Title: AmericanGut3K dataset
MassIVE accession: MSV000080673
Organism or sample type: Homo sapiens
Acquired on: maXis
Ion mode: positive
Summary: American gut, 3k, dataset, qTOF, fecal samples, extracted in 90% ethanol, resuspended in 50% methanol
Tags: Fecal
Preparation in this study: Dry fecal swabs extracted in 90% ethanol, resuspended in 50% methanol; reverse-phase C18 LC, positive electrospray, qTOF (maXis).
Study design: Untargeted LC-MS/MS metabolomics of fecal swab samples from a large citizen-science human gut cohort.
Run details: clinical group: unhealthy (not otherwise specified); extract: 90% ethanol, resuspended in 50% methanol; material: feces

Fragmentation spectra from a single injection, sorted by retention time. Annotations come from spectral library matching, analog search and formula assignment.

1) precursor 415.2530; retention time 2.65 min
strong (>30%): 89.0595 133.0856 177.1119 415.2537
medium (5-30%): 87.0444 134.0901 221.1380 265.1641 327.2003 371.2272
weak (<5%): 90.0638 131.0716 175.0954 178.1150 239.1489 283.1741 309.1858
C18H38O10, seen as [M+H]+. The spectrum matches Nonaethylene glycol, OCCOCCOCCOCCOCCOCCOCCOCCOCCO (MSI level 2). (Organooxygen compounds).
Annotated peaks: 87.0444: C4H7O2+ | 89.0595: C4H9O2+ | 175.0954: C8H15O4+ | 221.1380: C10H21O5+ | 239.1489: C10H23O6+ | 265.1641: C12H25O6+ | 283.1741: C12H27O7+ | 327.2003: C14H31O8+ | 371.2272: C16H35O9+ | 415.2537: precursor

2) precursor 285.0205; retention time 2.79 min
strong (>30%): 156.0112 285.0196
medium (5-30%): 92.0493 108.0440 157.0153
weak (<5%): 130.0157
C10H9ClN4O2S, seen as [M+H]+; assigned to Sulfachloropyridazine, Nc1ccc(S(=O)(=O)Nc2ccc(Cl)nn2)cc1. Class: Benzene and substituted derivatives.
Annotated peaks: 92.0493: C6H6N+ | 108.0440: C6H6NO+ | 156.0112: C6H6NO2S+ | 285.0196: precursor
Structure candidates for C10H9ClN4O2S [M+H]+, most likely first: Sulfachloropyridazine, Nc1ccc(S(=O)(=O)Nc2ccc(Cl)nn2)cc1: 91% | Sulfaclozine, Nc1ccc(S(=O)(=O)Nc2cncc(Cl)n2)cc1: 4% | something else: 5%

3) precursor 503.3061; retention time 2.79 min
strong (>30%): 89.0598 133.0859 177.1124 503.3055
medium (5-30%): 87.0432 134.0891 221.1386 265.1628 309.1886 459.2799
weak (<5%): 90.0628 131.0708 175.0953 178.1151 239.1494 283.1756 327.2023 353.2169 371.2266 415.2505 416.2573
[M+H]+, C22H46O12, OCCOCCOCCOCCOCCOCCOCCOCCOCCOCCOCCO, undecaethylene glycol [level 2]. Belongs to Organic oxygen compounds / Organooxygen compounds.
Annotated peaks: 87.0432: C4H7O2+ | 89.0598: C4H9O2+ | 131.0708: C6H11O3+ | 175.0953: C8H15O4+ | 221.1386: C10H21O5+ | 239.1494: C10H23O6+ | 265.1628: C12H25O6+ | 283.1756: C12H27O7+ | 327.2023: C14H31O8+ | 503.3055: precursor

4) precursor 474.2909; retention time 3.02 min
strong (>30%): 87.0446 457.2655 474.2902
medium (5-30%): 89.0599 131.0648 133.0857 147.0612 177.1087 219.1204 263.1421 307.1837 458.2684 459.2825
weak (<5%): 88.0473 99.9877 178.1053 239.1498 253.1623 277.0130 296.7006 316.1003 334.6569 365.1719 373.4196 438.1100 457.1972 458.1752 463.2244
Likely formula C20H40O11 ([M+NH4]+, ion C20H44NO11+). Class: Organooxygen compounds.
Annotated peaks: 87.0446: C4H7O2+ | 89.0599: C4H9O2+ | 239.1498: C10H23O6+ | 457.2655: C20H41O11+ | 474.2902: precursor
Structure candidates for C20H40O11 [M+NH4]+, most likely first: CC(=O)OCCOCCOCCOCCOCCOCCOCCOCCOCCO (in silico): 20% | something else: 80%

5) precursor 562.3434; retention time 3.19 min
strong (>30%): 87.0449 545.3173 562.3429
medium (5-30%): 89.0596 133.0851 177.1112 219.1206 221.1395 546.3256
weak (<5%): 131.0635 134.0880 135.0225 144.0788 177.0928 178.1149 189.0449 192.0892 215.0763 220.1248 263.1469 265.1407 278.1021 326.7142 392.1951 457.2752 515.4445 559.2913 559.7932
Likely formula C24H48O13 ([M+NH4]+, ion C24H52NO13+). Class: Organooxygen compounds.
Annotated peaks: 87.0449: C4H7O2+ | 89.0596: C4H9O2+ | 215.0763: C6H15O8+ | 221.1395: C13H19NO2+• | 263.1469: C12H23O6+ | 278.1021: C14H16NO5+ | 545.3173: C24H49O13+ | 562.3429: precursor
Structure candidates for C24H48O13 [M+NH4]+, most likely first: CC(=O)OCCOCCOCCOCCOCCOCCOCCOCCOCCOCCOCCO (in silico): 21% | something else: 79%

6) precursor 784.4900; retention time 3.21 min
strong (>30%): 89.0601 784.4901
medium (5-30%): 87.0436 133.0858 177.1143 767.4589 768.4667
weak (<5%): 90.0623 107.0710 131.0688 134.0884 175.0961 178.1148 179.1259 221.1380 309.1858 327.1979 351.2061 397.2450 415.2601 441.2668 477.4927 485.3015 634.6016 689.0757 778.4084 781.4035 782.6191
Composition C34H74NO18+; not identified further. Class: Organooxygen compounds.
Annotated peaks: 87.0436: C4H7O2+ | 89.0601: C4H9O2+ | 175.0961: C8H15O4+ | 221.1380: C10H21O5+ | 415.2601: C29H35O2+ | 767.4589: C34H71O18+ | 784.4901: precursor

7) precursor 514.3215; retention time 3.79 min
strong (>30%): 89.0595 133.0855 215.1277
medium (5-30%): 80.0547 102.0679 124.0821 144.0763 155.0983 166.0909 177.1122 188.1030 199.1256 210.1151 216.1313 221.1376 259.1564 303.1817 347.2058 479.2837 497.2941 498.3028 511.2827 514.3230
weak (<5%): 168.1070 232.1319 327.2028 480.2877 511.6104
Likely formula C23H44O11 ([M+NH4]+, ion C23H48NO11+).
Annotated peaks: 89.0595: C4H9O2+ | 215.1277: C11H19O4+ | 221.1376: C10H21O5+ | 232.1319: C14H18NO2+ | 479.2837: C23H43O10+ | 497.2941: C23H45O11+ | 514.3230: precursor
Structure candidates for C23H44O11 [M+NH4]+, most likely first: O=C(O)CCCCCCCC(=O)OCCOCCOCCOCCOCCOCCOCCO (in silico): 18% | something else: 82%

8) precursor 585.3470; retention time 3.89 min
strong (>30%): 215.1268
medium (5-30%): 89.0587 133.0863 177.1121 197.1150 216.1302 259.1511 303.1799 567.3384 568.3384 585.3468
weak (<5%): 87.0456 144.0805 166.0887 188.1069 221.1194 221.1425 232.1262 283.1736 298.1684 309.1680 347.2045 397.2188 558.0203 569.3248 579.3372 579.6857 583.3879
Likely formula C27H52O13 ([M+H]+, ion C27H53O13+).
Annotated peaks: 89.0587: C4H9O2+ | 215.1268: C11H19O4+ | 303.1799: C15H27O6+ | 567.3384: C27H51O12+ | 585.3468: precursor
Structure candidates for C27H52O13 [M+H]+, most likely first: O=C(O)CCCCCCCC(=O)OCCOCCOCCOCCOCCOCCOCCOCCOCCO (in silico): 17% | O=C(CCCCCCCC(=O)OCCOCCOCCOCCOCCO)OCCOCCOCCOCCO (in silico): 4% | something else: 79%

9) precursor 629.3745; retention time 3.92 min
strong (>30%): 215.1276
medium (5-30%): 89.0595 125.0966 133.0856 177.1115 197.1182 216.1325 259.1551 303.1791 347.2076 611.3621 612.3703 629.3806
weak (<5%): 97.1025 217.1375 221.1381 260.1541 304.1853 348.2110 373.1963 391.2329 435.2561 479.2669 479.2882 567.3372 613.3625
Likely formula C29H56O14 ([M+H]+, ion C29H57O14+).
Annotated peaks: 89.0595: C4H9O2+ | 125.0966: C8H13O+ | 215.1276: C11H19O4+ | 259.1551: C13H23O5+ | 303.1791: C15H27O6+ | 347.2076: C17H31O7+ | 611.3621: C29H55O13+
Structure candidates for C29H56O14 [M+H]+, most likely first: O=C(O)CCCCCCCC(=O)OCCOCCOCCOCCOCCOCCOCCOCCOCCOCCO (in silico): 20% | something else: 80%

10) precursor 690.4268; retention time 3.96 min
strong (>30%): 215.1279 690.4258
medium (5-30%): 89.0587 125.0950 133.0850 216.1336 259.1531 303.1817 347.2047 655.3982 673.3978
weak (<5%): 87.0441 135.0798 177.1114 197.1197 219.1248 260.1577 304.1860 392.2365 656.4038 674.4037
Likely formula C31H60O15 ([M+NH4]+, ion C31H64NO15+).
Annotated peaks: 87.0441: C4H7O2+ | 89.0587: C4H9O2+ | 125.0950: C8H13O+ | 215.1279: C11H19O4+ | 259.1531: C13H23O5+ | 303.1817: C18H25NO3+• | 347.2047: C17H31O7+ | 673.3978: C31H61O15+ | 690.4258: precursor
Structure candidates for C31H60O15 [M+NH4]+, most likely first: O=C(O)CCCCCCCC(=O)OCCOCCOCCOCCOCCOCCOCCOCCOCCOCCOCCO (in silico): 19% | something else: 81%

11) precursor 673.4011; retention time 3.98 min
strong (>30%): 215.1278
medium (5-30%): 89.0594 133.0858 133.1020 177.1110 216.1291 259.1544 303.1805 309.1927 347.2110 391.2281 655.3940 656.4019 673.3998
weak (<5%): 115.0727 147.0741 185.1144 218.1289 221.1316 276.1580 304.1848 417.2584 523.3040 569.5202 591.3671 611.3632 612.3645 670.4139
Likely formula C31H60O15 ([M+H]+, ion C31H61O15+).
Annotated peaks: 89.0594: C4H9O2+ | 215.1278: C11H19O4+ | 259.1544: C13H23O5+ | 303.1805: C15H27O6+ | 673.3998: precursor
Structure candidates for C31H60O15 [M+H]+, most likely first: O=C(O)CCCCCCCC(=O)OCCOCCOCCOCCOCCOCCOCCOCCOCCOCCOCCO (in silico): 22% | something else: 78%

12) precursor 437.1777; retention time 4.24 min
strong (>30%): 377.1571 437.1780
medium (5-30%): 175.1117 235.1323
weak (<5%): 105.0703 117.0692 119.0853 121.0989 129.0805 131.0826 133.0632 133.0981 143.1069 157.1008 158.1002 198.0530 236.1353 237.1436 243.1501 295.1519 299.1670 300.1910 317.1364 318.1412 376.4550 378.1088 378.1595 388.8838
Likely formula C20H30O9 ([M+Na]+, ion C20H30NaO9+). Class: Carboxylic acids and derivatives.
Annotated peaks: 105.0703: C8H9+ | 117.0692: C9H9+ | 119.0853: C9H11+ | 143.1069: C8H15O2+ | 157.1008: C12H13+ | 175.1117: C12H15O+ | 235.1323: C14H19O3+ | 377.1571: C18H26NaO7+ | 437.1780: precursor
Structure candidates for C20H30O9 [M+Na]+, most likely first: C=C(CCOC(C)=O)CC1CC(OC(C)=O)C(OC(C)=O)C(CCOC(C)=O)O1: 11% | CC(=O)OC(C)CC(CC(CC1CC2CC(CC(=O)O2)O1)OC(C)=O)OC(C)=O (in silico): 9% | CC(=O)OC(C)CC(CC(CC1CC(OC(C)=O)C=CO1)OC(C)=O)OC(C)=O (in silico): 5% | C=CC(CC(COC(C)=O)OC(C)=O)OC(C=C)CC(COC(C)=O)OC(C)=O: 4% | something else: 71%

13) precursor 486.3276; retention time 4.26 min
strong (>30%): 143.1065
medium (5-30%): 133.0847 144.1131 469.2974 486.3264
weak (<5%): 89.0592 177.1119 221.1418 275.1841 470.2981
Likely formula C22H44O10 ([M+NH4]+, ion C22H48NO10+).
Annotated peaks: 89.0592: C4H9O2+ | 143.1065: C8H15O2+ | 469.2974: C22H45O10+ | 486.3264: precursor
Structure candidates for C22H44O10 [M+NH4]+, most likely first: CCCCCC(=O)OCCOCCOCCOCCOCCOCCOCCOCCO: 45% | something else: 55%

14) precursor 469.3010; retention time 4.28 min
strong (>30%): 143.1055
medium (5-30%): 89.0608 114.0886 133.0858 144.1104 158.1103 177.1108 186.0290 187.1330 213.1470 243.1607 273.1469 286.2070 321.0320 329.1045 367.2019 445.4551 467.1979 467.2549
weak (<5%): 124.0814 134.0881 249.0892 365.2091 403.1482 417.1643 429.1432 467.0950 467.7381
Composition C22H45O10+; not identified further.
Annotated peaks: 143.1055: C8H15O2+ | 187.1330: C10H19O3+ | 213.1470: C12H21O3+

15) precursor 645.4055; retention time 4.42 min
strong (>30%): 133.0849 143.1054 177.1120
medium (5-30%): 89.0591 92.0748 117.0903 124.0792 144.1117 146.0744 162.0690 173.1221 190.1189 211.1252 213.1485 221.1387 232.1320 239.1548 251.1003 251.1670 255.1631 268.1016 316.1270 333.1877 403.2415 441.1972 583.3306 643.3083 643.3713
Composition C30H61O14+; not identified further.
Annotated peaks: 89.0591: C4H9O2+ | 117.0903: C6H13O2+ | 143.1054: C8H15O2+ | 213.1485: C12H21O3+ | 221.1387: C10H21O5+ | 583.3306: C27H51O13+

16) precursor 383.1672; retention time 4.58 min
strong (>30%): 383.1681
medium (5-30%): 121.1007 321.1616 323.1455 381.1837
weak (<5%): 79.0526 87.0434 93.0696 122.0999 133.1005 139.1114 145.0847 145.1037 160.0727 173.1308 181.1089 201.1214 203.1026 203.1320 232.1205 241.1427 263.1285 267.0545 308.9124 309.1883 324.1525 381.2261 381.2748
Likely formula C17H28O8 ([M+Na]+, ion C17H28NaO8+). Class: Carboxylic acids and derivatives.
Annotated peaks: 87.0434: C4H7O2+ | 93.0696: C7H9+ | 121.1007: C9H13+ | 139.1114: C9H15O+ | 145.0847: C7H13O3+ | 203.1026: C11H16NaO2+ | 241.1427: C13H21O4+ | 263.1285: C15H19O4+ | 323.1455: C15H24NaO6+ | 383.1681: precursor
Structure candidates for C17H28O8 [M+Na]+, most likely first: 4,6,8-triacetyloxynonan-2-yl acetate, CC(=O)OC(C)CC(CC(CC(C)OC(C)=O)OC(C)=O)OC(C)=O: 30% | [5-acetyloxy-3,3-bis(2-acetyloxyethyl)pentyl] acetate, CC(=O)OCCC(CCOC(C)=O)(CCOC(C)=O)CCOC(C)=O: 20% | [(2R,3R,4R,5S)-3,4,5-triacetyloxynonan-2-yl] acetate, CCCCC(OC(C)=O)C(OC(C)=O)C(OC(C)=O)C(C)OC(C)=O: 7% | [(2S,3S,4R)-2,3,4-triacetyloxynonyl] acetate, CCCCCC(OC(C)=O)C(OC(C)=O)C(COC(C)=O)OC(C)=O: 4% | something else: 39%

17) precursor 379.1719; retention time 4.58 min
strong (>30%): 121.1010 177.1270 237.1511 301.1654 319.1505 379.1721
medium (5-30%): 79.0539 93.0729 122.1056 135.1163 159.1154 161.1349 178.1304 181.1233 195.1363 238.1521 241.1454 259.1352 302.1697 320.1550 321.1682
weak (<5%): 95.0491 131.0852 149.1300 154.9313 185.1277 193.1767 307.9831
Likely formula C18H28O7 ([M+Na]+, ion C18H28NaO7+). Class: Carboxylic acids and derivatives.
Annotated peaks: 79.0539: C6H7+ | 95.0491: C6H7O+ | 121.1010: C9H13+ | 131.0852: C10H11+ | 135.1163: C10H15+ | 159.1154: C12H15+ | 177.1270: C12H17O+ | 301.1654: C15H25O6+ | 319.1505: C16H24NaO5+ | 379.1721: precursor

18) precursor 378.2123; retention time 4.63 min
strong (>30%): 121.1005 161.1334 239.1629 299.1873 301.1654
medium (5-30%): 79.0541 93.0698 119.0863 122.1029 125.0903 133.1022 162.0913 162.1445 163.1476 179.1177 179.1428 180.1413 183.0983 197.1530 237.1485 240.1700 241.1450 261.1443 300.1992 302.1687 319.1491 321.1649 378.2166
Likely formula C17H28O8 ([M+NH4]+, ion C17H32NO8+). Class: Carboxylic acids and derivatives.
Annotated peaks: 79.0541: C6H7+ | 93.0698: C7H9+ | 119.0863: C9H11+ | 121.1005: C9H13+ | 162.0913: C10H12NO+ | 163.1476: C12H19+ | 179.1428: C12H19O+ | 197.1530: C12H21O2+ | 237.1485: C14H21O3+ | 239.1629: C14H23O3+ | 241.1450: C16H19NO+• | 301.1654: C15H25O6+
Structure candidates for C17H28O8 [M+NH4]+, most likely first: [5-acetyloxy-3,3-bis(2-acetyloxyethyl)pentyl] acetate, CC(=O)OCCC(CCOC(C)=O)(CCOC(C)=O)CCOC(C)=O: 14% | 4,6,8-triacetyloxynonan-2-yl acetate, CC(=O)OC(C)CC(CC(CC(C)OC(C)=O)OC(C)=O)OC(C)=O: 11% | [(2R,3R,4R,5S)-3,4,5-triacetyloxynonan-2-yl] acetate, CCCCC(OC(C)=O)C(OC(C)=O)C(OC(C)=O)C(C)OC(C)=O: 6% | CC(=O)OCC(CCCCCC(COC(C)=O)OC(C)=O)OC(C)=O (in silico): 3% | something else: 66%

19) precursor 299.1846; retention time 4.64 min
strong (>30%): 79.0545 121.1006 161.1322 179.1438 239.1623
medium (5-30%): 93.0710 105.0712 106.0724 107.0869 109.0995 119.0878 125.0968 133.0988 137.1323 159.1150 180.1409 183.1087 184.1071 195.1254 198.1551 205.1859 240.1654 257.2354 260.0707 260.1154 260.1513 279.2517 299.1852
Composition C16H27O5+; not identified further.
Annotated peaks: 79.0545: C6H7+ | 121.1006: C9H13+ | 125.0968: C8H13O+ | 137.1323: C10H17+ | 161.1322: C12H17+ | 179.1438: C12H19O+ | 239.1623: C14H23O3+ | 299.1852: precursor
Structure candidates for C16H26O5 [M+H]+, most likely first: COC1OC(OC(C)=O)C23OCCC2C(C)CCC3C1C: 29% | CC(=O)OCCCC(=O)C1(C)CC(OC(C)=O)CC1(C)C: 10% | CC(=O)OCCCC12OC1(C)CC(OC(C)=O)CC2(C)C: 8% | something else: 53%

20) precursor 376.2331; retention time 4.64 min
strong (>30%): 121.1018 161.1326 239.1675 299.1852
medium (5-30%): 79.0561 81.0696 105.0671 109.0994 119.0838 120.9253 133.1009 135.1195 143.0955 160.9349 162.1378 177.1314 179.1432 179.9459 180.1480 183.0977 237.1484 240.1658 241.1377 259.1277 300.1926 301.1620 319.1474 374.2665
Composition C18H34NO7+; not identified further.
Annotated peaks: 81.0696: C6H9+ | 121.1018: C9H13+ | 161.1326: C12H17+ | 179.1432: C12H19O+ | 239.1675: C17H21N+• | 299.1852: C16H27O5+ | 301.1620: C15H25O6+

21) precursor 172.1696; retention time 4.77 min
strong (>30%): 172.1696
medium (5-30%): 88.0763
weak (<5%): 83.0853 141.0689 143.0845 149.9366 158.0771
Likely formula C10H21NO ([M+H]+, ion C10H22NO+).
Annotated peaks: 83.0853: C6H11+ | 88.0763: C4H10NO+ | 172.1696: precursor
Structure candidates for C10H21NO [M+H]+, most likely first: Decanamide, CCCCCCCCCC(N)=O: 11% | something else: 89%

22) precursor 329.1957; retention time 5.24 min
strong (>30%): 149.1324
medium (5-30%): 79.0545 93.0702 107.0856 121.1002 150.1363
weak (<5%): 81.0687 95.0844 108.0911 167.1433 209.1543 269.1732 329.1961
Likely formula C17H28O6 ([M+H]+, ion C17H29O6+). Class: Carboxylic acids and derivatives.
Annotated peaks: 79.0545: C6H7+ | 93.0702: C7H9+ | 107.0856: C8H11+ | 121.1002: C9H13+ | 149.1324: C11H17+ | 167.1433: C11H19O+ | 329.1961: precursor
